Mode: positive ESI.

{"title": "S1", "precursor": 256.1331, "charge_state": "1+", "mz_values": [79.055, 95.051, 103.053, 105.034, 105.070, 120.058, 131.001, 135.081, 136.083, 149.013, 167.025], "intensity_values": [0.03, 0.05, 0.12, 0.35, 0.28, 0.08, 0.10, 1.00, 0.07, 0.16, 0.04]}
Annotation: The ion is C16H18NO2+. Likely class: Benzene and substituted derivatives. Elutes at 5.1 min.
Peak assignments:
- m/z 103.053 C8H7+
- m/z 105.034 C7H5O+
- m/z 105.070 C8H9+
- m/z 135.081 C9H11O+

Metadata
Source given for the study: food metagenome
Mass spectrometer: maXis
Study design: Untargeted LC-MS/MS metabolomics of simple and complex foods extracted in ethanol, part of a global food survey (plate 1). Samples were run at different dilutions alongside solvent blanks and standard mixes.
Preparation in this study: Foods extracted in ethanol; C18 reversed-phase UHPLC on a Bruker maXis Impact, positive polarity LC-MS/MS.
Dose: 10x dilution
Method: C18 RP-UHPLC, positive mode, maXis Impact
Material: food
Extract: ethanol
Dataset: FOOD Project - Plate 1
Repository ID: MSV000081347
